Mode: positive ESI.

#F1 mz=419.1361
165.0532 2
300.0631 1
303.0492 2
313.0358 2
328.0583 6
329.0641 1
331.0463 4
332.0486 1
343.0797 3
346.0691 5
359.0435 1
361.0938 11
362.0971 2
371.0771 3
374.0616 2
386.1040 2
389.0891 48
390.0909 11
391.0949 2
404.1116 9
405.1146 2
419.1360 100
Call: Neutral formula C21H22O9 ([M+H]+); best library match 5-Hydroxy-3,6,7,8,3',4'-hexamethoxyflavone, SMILES c1(-c2oc3c(OC)c(OC)c(OC)c(O)c3c(=O)c2OC)ccc(OC)c(OC)c1. Belongs to Flavonoids. RT = 341 s.
Assigned peaks: m/z 419.1360 precursor; m/z 404.1116 C20H20O9+•; m/z 371.0771 C19H15O8+; m/z 346.0691 C17H14O8+•; m/z 343.0797 C18H15O7+; m/z 328.0583 C17H12O7+•; m/z 303.0492 C15H11O7+; m/z 165.0532 C9H9O3+

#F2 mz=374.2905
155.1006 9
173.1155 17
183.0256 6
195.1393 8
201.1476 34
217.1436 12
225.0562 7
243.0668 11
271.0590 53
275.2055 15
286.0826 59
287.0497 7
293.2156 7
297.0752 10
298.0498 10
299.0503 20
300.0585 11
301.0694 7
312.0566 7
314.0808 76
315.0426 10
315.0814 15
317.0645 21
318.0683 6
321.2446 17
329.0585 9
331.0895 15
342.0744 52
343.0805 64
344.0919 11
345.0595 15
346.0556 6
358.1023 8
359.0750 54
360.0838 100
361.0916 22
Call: Not annotated. RT = 339 s

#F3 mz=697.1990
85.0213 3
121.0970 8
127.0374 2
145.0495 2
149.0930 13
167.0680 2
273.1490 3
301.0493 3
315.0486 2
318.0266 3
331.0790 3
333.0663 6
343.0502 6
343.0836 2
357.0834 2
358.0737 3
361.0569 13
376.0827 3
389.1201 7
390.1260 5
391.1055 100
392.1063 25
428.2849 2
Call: Likely formula C31H36O18 ([M+H]+, ion C31H37O18+). (p = 0.93). RT = 223 s.
Assigned peaks: m/z 391.1055 C12H23O14+; m/z 389.1201 C20H21O8+; m/z 343.0502 C10H15O13+
Candidates for C31H36O18 [M+H]+, with the chance of each: COc1cc(-c2oc3c(OC)c(O)c(OC)c(OC)c3c(=O)c2OC2OC(COC(=O)CC(C)(O)CC(=O)O)C(O)C(O)C2O)ccc1O, p=0.26; something else, p=0.74

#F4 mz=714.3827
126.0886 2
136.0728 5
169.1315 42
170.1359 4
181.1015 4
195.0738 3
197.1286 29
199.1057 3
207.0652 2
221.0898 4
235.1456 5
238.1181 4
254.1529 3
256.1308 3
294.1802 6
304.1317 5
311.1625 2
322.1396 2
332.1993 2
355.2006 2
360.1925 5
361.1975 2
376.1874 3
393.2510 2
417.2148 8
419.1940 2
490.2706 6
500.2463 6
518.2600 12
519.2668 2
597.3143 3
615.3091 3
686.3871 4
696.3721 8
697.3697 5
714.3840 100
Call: Likely formula C35H51N7O9 ([M+H]+, ion C35H52N7O9+). Class: Carboxylic acids and derivatives. (p = 0.97). RT = 215 s.
Assigned peaks: m/z 714.3840 precursor; m/z 696.3721 C35H50N7O8+; m/z 686.3871 C34H52N7O8+; m/z 615.3091 C30H43N6O8+; m/z 419.1940 C25H27N2O4+; m/z 417.2148 C26H29N2O3+; m/z 355.2006 C21H27N2O3+; m/z 332.1993 C23H26NO+; m/z 294.1802 C15H24N3O3+; m/z 254.1529 C17H20NO+; m/z 238.1181 C11H16N3O3+; m/z 235.1456 C18H19+; m/z 197.1286 C10H17N2O2+; m/z 181.1015 C14H13+
Candidates for C35H51N7O9 [M+H]+, with the chance of each: CC(C)C1NC(=O)C2CCCN2C(=O)C(C(C)C)NC(=O)C2CCCN2C(=O)C(C(C)O)NC(=O)CNC(=O)C(Cc2ccc(O)cc2)NC1=O (in silico), p=0.21; something else, p=0.79

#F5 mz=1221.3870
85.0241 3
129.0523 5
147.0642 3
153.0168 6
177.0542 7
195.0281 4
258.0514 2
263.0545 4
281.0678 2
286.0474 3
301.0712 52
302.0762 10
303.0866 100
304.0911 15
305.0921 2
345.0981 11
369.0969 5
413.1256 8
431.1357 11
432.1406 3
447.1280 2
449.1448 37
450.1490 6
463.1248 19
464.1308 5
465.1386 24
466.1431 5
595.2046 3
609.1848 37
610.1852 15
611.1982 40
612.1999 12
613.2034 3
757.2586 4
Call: Composition C56H69O30+; not identified further. Class: Flavonoids. (p = 1.00). RT = 168 s.
Assigned peaks: m/z 757.2586 C27H49O24+; m/z 465.1386 C22H25O11+; m/z 449.1448 C22H25O10+; m/z 431.1357 C15H27O14+; m/z 413.1256 C15H25O13+; m/z 369.0969 C20H17O7+; m/z 345.0981 C18H17O7+; m/z 303.0866 C16H15O6+; m/z 301.0712 C16H13O6+; m/z 177.0542 C10H9O3+; m/z 153.0168 C7H5O4+
Candidates for C28H34O15 [2M+H]+, with the chance of each: Hesperidin, COc1ccc(C2CC(=O)c3c(O)cc(OC4OC(COC5OC(C)C(O)C(O)C5O)C(O)C(O)C4O)cc3O2)cc1O, p=0.30; Neohesperidin, COc1ccc(C2CC(=O)c3c(O)cc(OC4OC(CO)C(O)C(O)C4OC4OC(C)C(O)C(O)C4O)cc3O2)cc1O, p=0.15; Clematin, COc1cc(C2CC(=O)c3c(O)cc(OC4OC(COC5OC(C)C(O)C(O)C5O)C(O)C(O)C4O)cc3O2)ccc1O, p=0.04; something else, p=0.51

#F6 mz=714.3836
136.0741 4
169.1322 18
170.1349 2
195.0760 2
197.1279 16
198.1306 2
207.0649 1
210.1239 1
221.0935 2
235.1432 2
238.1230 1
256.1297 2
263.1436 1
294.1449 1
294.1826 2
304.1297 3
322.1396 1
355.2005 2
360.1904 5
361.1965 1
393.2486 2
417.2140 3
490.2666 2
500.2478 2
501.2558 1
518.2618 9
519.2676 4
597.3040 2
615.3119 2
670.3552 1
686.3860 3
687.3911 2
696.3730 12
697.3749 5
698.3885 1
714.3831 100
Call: Likely formula C35H51N7O9 ([M+H]+, ion C35H52N7O9+). Class: Carboxylic acids and derivatives. (p = 0.99). RT = 216 s.
Assigned peaks: m/z 714.3831 precursor; m/z 696.3730 C35H50N7O8+; m/z 686.3860 C34H52N7O8+; m/z 670.3552 C33H48N7O8+; m/z 615.3119 C30H43N6O8+; m/z 355.2005 C21H27N2O3+; m/z 238.1230 C16H16NO+; m/z 235.1432 C13H19N2O2+; m/z 210.1239 C10H16N3O2+; m/z 197.1279 C10H17N2O2+; m/z 195.0760 C9H11N2O3+; m/z 169.1322 C9H17N2O+
Candidates for C35H51N7O9 [M+H]+, with the chance of each: CC(C)C1NC(=O)C2CCCN2C(=O)C(C(C)C)NC(=O)C2CCCN2C(=O)C(C(C)O)NC(=O)CNC(=O)C(Cc2ccc(O)cc2)NC1=O (in silico), p=0.21; something else, p=0.79

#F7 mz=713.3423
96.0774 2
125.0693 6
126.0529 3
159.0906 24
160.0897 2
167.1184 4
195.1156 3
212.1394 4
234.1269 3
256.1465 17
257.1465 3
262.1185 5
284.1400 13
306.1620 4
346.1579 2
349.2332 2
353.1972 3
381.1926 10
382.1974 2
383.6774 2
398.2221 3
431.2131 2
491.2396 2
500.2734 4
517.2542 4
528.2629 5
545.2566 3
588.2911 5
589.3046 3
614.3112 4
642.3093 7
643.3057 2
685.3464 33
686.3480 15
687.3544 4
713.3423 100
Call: Likely formula C37H44N8O7 ([M+H]+, ion C37H45N8O7+). Class: Carboxylic acids and derivatives. (p = 0.97). RT = 234 s.
Assigned peaks: m/z 713.3423 precursor; m/z 685.3464 C36H45N8O6+; m/z 642.3093 C35H42N6O6+•; m/z 398.2221 C26H28N3O+; m/z 262.1185 C13H16N3O3+; m/z 257.1465 C8H17N8O2+; m/z 234.1269 C17H16N+; m/z 212.1394 C10H18N3O2+; m/z 195.1156 C15H15+; m/z 167.1184 C9H15N2O+; m/z 159.0906 C10H11N2+
Candidates for C37H44N8O7 [M+H]+, with the chance of each: CC1NC(=O)CNC(=O)CNC(=O)C(Cc2ccccc2)NC(=O)C(Cc2c[nH]c3ccccc23)NC(=O)C2CCCN2C(=O)C2CCCN2C1=O (in silico), p=0.21; something else, p=0.79

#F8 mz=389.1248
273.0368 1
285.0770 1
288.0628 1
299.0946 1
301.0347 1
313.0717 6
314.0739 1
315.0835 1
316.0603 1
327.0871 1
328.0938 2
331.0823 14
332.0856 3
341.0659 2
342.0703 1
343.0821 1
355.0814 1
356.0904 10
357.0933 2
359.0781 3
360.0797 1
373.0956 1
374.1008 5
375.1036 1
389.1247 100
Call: [M+H]+ of C20H20O8: Artemetin, COc1ccc(-c2oc3cc(OC)c(OC)c(O)c3c(=O)c2OC)cc1OC, or an isomer much like it. Class: Flavonoids. (p = 1.00). RT = 320 s.
Assigned peaks: m/z 389.1247 precursor; m/z 374.1008 C19H18O8+•; m/z 355.0814 C19H15O7+; m/z 343.0821 C18H15O7+; m/z 341.0659 C18H13O7+; m/z 331.0823 C17H15O7+; m/z 328.0938 C18H16O6+•; m/z 313.0717 C17H13O6+; m/z 301.0347 C15H9O7+; m/z 288.0628 C15H12O6+•; m/z 273.0368 C14H9O6+
Candidates for C20H20O8 [M+H]+, with the chance of each: Artemetin, COc1ccc(-c2oc3cc(OC)c(OC)c(O)c3c(=O)c2OC)cc1OC, p=0.22; something else, p=0.78

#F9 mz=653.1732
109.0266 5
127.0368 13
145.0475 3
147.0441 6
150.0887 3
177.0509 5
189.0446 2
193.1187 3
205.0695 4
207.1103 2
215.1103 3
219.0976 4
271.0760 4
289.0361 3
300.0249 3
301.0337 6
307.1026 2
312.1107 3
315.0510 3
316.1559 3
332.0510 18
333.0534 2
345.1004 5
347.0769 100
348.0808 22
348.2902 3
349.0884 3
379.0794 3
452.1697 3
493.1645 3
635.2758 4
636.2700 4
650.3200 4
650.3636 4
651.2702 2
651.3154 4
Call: Likely formula C29H32O17 ([M+H]+, ion C29H33O17+). (p = 0.92). RT = 173 s.
Assigned peaks: m/z 347.0769 C17H15O8+; m/z 345.1004 C11H21O12+; m/z 332.0510 C16H12O8+•; m/z 301.0337 C15H9O7+; m/z 147.0441 C9H7O2+
Candidates for C29H32O17 [M+H]+, with the chance of each: COc1cc(-c2oc3c(OC)c(O)cc(O)c3c(=O)c2OC2OC(COC(=O)CC(C)(O)CC(=O)O)C(O)C(O)C2O)ccc1O, p=0.29; COc1cc(-c2oc3cc(O)c(OC)c(O)c3c(=O)c2OC2OC(COC(=O)CC(C)(O)CC(=O)O)C(O)C(O)C2O)ccc1O (in silico), p=0.07; something else, p=0.64

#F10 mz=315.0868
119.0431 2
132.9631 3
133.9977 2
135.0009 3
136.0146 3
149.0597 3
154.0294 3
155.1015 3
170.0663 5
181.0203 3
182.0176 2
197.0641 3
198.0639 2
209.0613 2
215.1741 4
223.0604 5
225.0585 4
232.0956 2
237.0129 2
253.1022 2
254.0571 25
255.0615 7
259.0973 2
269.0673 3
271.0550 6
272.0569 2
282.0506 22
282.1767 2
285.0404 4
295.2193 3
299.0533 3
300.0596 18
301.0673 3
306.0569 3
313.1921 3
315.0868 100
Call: Composition C17H15O6+; not identified further. (p = 1.00). RT = 287 s.
Assigned peaks: m/z 315.0868 precursor; m/z 300.0596 C16H12O6+•; m/z 299.0533 C16H11O6+; m/z 282.0506 C16H10O5+•; m/z 259.0973 C15H15O4+; m/z 254.0571 C15H10O4+•; m/z 223.0604 C11H11O5+; m/z 149.0597 C9H9O2+; m/z 136.0146 C7H4O3+•

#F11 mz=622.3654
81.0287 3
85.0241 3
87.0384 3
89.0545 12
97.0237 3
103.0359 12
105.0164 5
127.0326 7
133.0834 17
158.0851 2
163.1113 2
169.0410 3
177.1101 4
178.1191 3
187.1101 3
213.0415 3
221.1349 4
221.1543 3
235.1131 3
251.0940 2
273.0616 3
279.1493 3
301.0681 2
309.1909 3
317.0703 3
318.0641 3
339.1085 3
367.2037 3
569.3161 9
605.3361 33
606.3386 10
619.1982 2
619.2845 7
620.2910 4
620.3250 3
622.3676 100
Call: No confident match or formula. RT = 154 s

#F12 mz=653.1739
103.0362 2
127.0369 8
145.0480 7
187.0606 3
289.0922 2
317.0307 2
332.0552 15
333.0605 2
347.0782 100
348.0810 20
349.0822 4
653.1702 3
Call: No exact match. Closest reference: Spinacetin 3-gentiobioside, COc1cc(-c2oc3cc(O)c(OC)c(O)c3c(=O)c2OC2OC(COC3OC(CO)C(O)C(O)C3O)C(O)C(O)C2O)ccc1O ([M+H]+ 671.1818), shifted by -18.0106 (-H2O). (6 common, 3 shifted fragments) Ion formula C29H33O17+. Probably water lost: an anhydro form, or an in-source dehydration ion of the same compound; the site is not known. The formula is firmer than the structure. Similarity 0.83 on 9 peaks. RT = 181 s.
Assigned peaks: m/z 653.1702 precursor; m/z 347.0782 C10H19O13+; m/z 145.0480 C6H9O4+

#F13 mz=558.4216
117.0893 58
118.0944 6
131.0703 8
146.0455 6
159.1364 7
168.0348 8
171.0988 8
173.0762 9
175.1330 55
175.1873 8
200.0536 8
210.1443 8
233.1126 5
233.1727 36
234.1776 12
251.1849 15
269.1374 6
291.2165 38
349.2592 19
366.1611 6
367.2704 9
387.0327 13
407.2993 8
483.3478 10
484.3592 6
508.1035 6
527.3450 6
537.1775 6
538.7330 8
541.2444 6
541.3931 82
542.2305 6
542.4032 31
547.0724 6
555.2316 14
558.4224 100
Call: Composition C27H60NO10+; not identified further. Another ion of the same compound would help confirm this. (p = 0.91). RT = 322 s.
Assigned peaks: m/z 558.4224 precursor; m/z 541.3931 C27H57O10+; m/z 483.3478 C24H51O9+; m/z 291.2165 C15H31O5+; m/z 269.1374 C14H21O5+; m/z 251.1849 C12H27O5+; m/z 233.1727 C12H25O4+; m/z 200.0536 C8H10NO5+; m/z 175.1330 C9H19O3+; m/z 159.1364 C9H19O2+; m/z 131.0703 C6H11O3+

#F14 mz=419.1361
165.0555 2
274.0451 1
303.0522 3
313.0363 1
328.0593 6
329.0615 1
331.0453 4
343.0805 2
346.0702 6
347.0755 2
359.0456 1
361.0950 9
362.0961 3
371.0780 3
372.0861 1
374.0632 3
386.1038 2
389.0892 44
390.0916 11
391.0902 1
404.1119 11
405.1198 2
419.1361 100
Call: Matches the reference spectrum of 5-Hydroxy-3,6,7,8,3',4'-hexamethoxyflavone. Formula C21H22O9, ion [M+H]+, structure COc1ccc(-c2oc3c(OC)c(OC)c(OC)c(O)c3c(=O)c2OC)cc1OC. Compound class: Phenylpropanoids and polyketides > Flavonoids. RT = 339 s.
Assigned peaks: m/z 419.1361 precursor; m/z 343.0805 C18H15O7+; m/z 331.0453 C16H11O8+

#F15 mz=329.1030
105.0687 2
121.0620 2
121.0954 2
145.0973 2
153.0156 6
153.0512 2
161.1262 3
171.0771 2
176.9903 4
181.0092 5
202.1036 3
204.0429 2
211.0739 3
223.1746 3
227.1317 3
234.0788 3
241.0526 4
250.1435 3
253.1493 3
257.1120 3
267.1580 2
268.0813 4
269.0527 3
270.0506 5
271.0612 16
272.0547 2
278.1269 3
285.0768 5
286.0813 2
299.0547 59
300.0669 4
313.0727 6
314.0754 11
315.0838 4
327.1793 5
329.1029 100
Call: Likely formula C18H16O6 ([M+H]+, ion C18H17O6+). Class: Flavonoids. (p = 0.91). RT = 224 s.
Assigned peaks: m/z 329.1029 precursor; m/z 315.0838 C17H15O6+; m/z 314.0754 C17H14O6+•; m/z 299.0547 C16H11O6+; m/z 211.0739 C14H11O2+
Candidates for C18H16O6 [M+H]+, with the chance of each: 4'-Hydroxy-5,6,7-trimethoxyflavone, COc1cc2oc(-c3ccc(O)cc3)cc(=O)c2c(OC)c1OC, p=0.06; 5-Hydroxy-7,8,4'-trimethoxyflavone, COc1ccc(-c2cc(=O)c3c(O)cc(OC)c(OC)c3o2)cc1, p=0.05; something else, p=0.89

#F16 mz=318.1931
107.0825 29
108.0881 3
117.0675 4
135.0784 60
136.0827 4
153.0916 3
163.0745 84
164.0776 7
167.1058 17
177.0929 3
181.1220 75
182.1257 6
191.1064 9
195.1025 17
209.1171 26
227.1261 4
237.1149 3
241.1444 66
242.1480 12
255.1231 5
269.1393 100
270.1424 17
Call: Likely formula C15H24O6 ([M+NH4]+, ion C15H28NO6+). (p = 0.96). RT = 340 s.
Assigned peaks: m/z 269.1393 C14H21O5+; m/z 255.1231 C13H19O5+; m/z 227.1261 C12H19O4+; m/z 209.1171 C12H17O3+; m/z 191.1064 C12H15O2+; m/z 181.1220 C11H17O2+; m/z 167.1058 C10H15O2+; m/z 163.0745 C10H11O2+

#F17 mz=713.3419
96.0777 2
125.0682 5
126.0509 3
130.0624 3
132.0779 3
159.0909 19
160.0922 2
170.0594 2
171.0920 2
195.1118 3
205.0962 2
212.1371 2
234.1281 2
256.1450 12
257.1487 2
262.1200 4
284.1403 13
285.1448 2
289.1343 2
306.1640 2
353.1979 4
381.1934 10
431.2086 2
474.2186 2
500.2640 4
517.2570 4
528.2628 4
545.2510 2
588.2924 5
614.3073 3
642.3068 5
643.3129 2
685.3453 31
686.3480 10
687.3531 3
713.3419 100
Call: Likely formula C37H44N8O7 ([M+H]+, ion C37H45N8O7+). Class: Carboxylic acids and derivatives. (p = 0.98). RT = 235 s.
Assigned peaks: m/z 713.3419 precursor; m/z 685.3453 C36H45N8O6+; m/z 614.3073 C33H40N7O5+; m/z 234.1281 C17H16N+; m/z 205.0962 C11H13N2O2+; m/z 195.1118 C10H15N2O2+; m/z 171.0920 C11H11N2+; m/z 170.0594 C11H8NO+; m/z 159.0909 C10H11N2+
Candidates for C37H44N8O7 [M+H]+, with the chance of each: CC1NC(=O)CNC(=O)CNC(=O)C(Cc2ccccc2)NC(=O)C(Cc2c[nH]c3ccccc23)NC(=O)C2CCCN2C(=O)C2CCCN2C1=O (in silico), p=0.21; something else, p=0.79

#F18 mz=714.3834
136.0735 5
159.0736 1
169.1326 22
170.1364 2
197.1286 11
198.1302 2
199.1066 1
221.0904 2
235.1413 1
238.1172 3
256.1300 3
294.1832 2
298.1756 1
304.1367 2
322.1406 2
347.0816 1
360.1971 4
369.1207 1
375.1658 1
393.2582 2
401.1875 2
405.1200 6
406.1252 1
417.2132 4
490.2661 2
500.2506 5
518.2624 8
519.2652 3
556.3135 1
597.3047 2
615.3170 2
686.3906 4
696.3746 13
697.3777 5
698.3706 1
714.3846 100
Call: Likely formula C35H51N7O9 ([M+H]+, ion C35H52N7O9+). Class: Carboxylic acids and derivatives. (p = 0.97). RT = 217 s.
Assigned peaks: m/z 714.3846 precursor; m/z 500.2506 C25H34N5O6+; m/z 401.1875 C18H29N2O8+; m/z 369.1207 C23H17N2O3+; m/z 294.1832 C20H24NO+; m/z 238.1172 C11H16N3O3+; m/z 221.0904 C11H13N2O3+; m/z 199.1066 C9H15N2O3+; m/z 197.1286 C10H17N2O2+; m/z 169.1326 C9H17N2O+
Candidates for C35H51N7O9 [M+H]+, with the chance of each: CC(C)C1NC(=O)C2CCCN2C(=O)C(C(C)C)NC(=O)C2CCCN2C(=O)C(C(C)O)NC(=O)CNC(=O)C(Cc2ccc(O)cc2)NC1=O (in silico), p=0.21; something else, p=0.79

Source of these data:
Organism: Citrus sinensis
MS platform: maXis 4G
Sample metadata: extract: ethanol (100%); material: leaf
Project: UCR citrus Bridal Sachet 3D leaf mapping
